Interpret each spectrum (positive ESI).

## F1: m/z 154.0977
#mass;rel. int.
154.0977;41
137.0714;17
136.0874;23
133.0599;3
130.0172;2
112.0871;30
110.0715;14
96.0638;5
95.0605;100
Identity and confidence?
[M+H]+ of C7H11N3O: N-Acetylhistamine, CC(=O)NCCc1c[nH]cn1. (p = 0.92). Retention 0.3 min.
Possible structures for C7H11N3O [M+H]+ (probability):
- N-Acetylhistamine, CC(=O)NCCc1c[nH]cn1 0.92
- not listed 0.08
Fragment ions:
- 154.0977: C7H12N3O+ precursor
- 137.0714: C7H9N2O+ (NH3 lost)
- 136.0874: C7H10N3+ (H2O lost)
- 112.0871: C5H10N3+ (C2H2O lost)
- 110.0715: C5H8N3+ (C2H4O lost)
- 95.0605: C5H7N2+ (piece *CCc1c[nH]cn1)

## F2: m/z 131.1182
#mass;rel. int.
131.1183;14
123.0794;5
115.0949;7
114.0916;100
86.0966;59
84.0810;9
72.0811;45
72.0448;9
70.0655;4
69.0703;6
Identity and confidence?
Composition C6H15N2O+; not identified further. (p = 1.00). Retention 0.3 min.
Fragment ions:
- 131.1183: C6H15N2O+ precursor
- 114.0916: C6H12NO+ (NH3 lost)
- 86.0966: C5H12N+ (CH3NO lost)
- 84.0810: C5H10N+ (CH5NO lost)
- 72.0811: C4H10N+ (C2H5NO lost)
- 72.0448: C3H6NO+ (C3H9N lost)
- 69.0703: C5H9+ (CH6N2O lost)

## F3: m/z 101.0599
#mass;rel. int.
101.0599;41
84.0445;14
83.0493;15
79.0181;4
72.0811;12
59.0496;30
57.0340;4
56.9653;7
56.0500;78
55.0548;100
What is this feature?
Likely formula C5H8O2 ([M+H]+, ion C5H9O2+). (p = 0.98). Retention 0.3 min.
Possible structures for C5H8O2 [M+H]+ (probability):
- 5-valerolactone, O=C1CCCCO1 0.25
- 4-pentenoic acid, C=CCCC(=O)O 0.05
- Gamma-Valerolactone, CC1CCC(=O)O1 0.05
- Glutaraldehyde, O=CCCCC=O 0.03
- not listed 0.62
Fragment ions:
- 101.0599: C5H9O2+ precursor
- 83.0493: C5H7O+ (H2O lost)
- 59.0496: C3H7O+ (C2H2O lost)
- 57.0340: C3H5O+ (C2H4O lost)
- 55.0548: C4H7+ (CH2O2 lost)

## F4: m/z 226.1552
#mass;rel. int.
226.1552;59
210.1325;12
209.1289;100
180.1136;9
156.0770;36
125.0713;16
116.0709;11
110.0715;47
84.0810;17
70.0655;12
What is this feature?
Likely formula C11H19N3O2 ([M+H]+, ion C11H20N3O2+). (p = 0.81). Retention 0.4 min.
Possible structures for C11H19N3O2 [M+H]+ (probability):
- NCCCCC1NC(=O)C2CCCN2C1=O 0.11
- 1-[(2R)-piperidine-2-carbonyl]pyrrolidine-2-carboxamide, NC(=O)C1CCCN1C(=O)C1CCCCN1 0.05
- not listed 0.84
Fragment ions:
- 226.1552: C11H20N3O2+ precursor
- 209.1289: C11H17N2O2+ (NH3 lost)
- 180.1136: C9H14N3O+ (C2H6O lost)
- 156.0770: C6H10N3O2+ (C5H10 lost)
- 125.0713: C6H9N2O+ (C5H11NO lost)
- 116.0709: C5H10NO2+ (C6H10N2 lost)
- 110.0715: C5H8N3+ (C6H12O2 lost)
- 84.0810: C5H10N+ (C6H10N2O2 lost)
- 70.0655: C4H8N+ (C7H12N2O2 lost)

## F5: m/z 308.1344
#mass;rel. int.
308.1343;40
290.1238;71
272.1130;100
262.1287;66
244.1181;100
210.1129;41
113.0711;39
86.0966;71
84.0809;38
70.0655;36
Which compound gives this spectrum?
Likely formula C12H21NO8 ([M+H]+, ion C12H22NO8+). Class: Carboxylic acids and derivatives. (p = 0.96). Retention 0.4 min.
Fragment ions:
- 308.1343: C12H22NO8+ precursor
- 290.1238: C12H20NO7+ (H2O lost)
- 272.1130: C12H18NO6+ (2 H2O lost)
- 262.1287: C11H20NO6+ (CH2O2 lost)
- 244.1181: C11H18NO5+ (CH2O2 + H2O lost)
- 210.1129: C11H16NO3+ (CH6O5 lost)
- 86.0966: C5H12N+
- 84.0809: C5H10N+
- 70.0655: C4H8N+

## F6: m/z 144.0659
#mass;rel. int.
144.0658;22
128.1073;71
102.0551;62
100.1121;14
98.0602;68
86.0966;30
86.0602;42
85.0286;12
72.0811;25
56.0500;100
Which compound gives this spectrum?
Composition C6H10NO3+; not identified further. Possibly formed in the source. (p = 0.99). Retention 0.4 min.
Fragment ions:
- 144.0658: C6H10NO3+ precursor
- 102.0551: C4H8NO2+ (C2H2O lost)
- 98.0602: C5H8NO+ (CH2O2 lost)
- 86.0602: C4H8NO+ (C2H2O2 lost)
- 85.0286: C4H5O2+ (C2H5NO lost)
- 72.0811: C4H10N+ (C2O3 lost)
- 56.0500: C3H6N+ (C3H4O3 lost)

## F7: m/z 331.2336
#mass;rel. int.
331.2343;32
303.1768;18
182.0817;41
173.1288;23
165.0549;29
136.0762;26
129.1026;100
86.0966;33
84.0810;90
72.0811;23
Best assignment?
Likely formula C15H30N4O4 ([M+H]+, ion C15H31N4O4+). (p = 0.98). Retention 0.4 min.
Possible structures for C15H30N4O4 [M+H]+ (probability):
- Lys-Ala-Ile, CCC(C)C(NC(=O)C(C)NC(=O)C(N)CCCCN)C(=O)O 0.18
- Lys-Ala-Leu, CC(C)CC(NC(=O)C(C)NC(=O)C(N)CCCCN)C(=O)O 0.04
- not listed 0.78
Fragment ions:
- 331.2343: C15H31N4O4+ precursor
- 182.0817: C9H12NO3+ (C6H19N3O lost)
- 173.1288: C8H17N2O2+ (C7H14N2O2 lost)
- 165.0549: C9H9O3+ (C6H22N4O lost)
- 136.0762: C8H10NO+ (C7H21N3O3 lost)
- 129.1026: C6H13N2O+
- 86.0966: C5H12N+
- 84.0810: C5H10N+
- 72.0811: C4H10N+

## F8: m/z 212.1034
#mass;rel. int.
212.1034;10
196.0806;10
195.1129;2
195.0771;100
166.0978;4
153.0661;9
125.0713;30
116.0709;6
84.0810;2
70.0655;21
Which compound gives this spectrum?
Likely formula C9H13N3O3 ([M+H]+, ion C9H14N3O3+). (p = 0.92). Retention 0.4 min.
Possible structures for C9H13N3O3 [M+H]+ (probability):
- NC(=O)CC1NC(=O)C2CCCN2C1=O (in silico) 0.21
- not listed 0.79
Fragment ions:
- 212.1034: C9H14N3O3+ precursor
- 195.0771: C9H11N2O3+ (NH3 lost)
- 153.0661: C7H9N2O2+ (C2H5NO lost)
- 125.0713: C6H9N2O+ (C3H5NO2 lost)
- 116.0709: C5H10NO2+ (C4H4N2O lost)
- 70.0655: C4H8N+ (C5H6N2O3 lost)

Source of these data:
Sample origin: Homo sapiens
MS platform: Q Exactive
Preparation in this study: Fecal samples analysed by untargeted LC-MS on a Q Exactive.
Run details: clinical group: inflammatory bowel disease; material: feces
Project: IBD Stool Samples Metabolomics
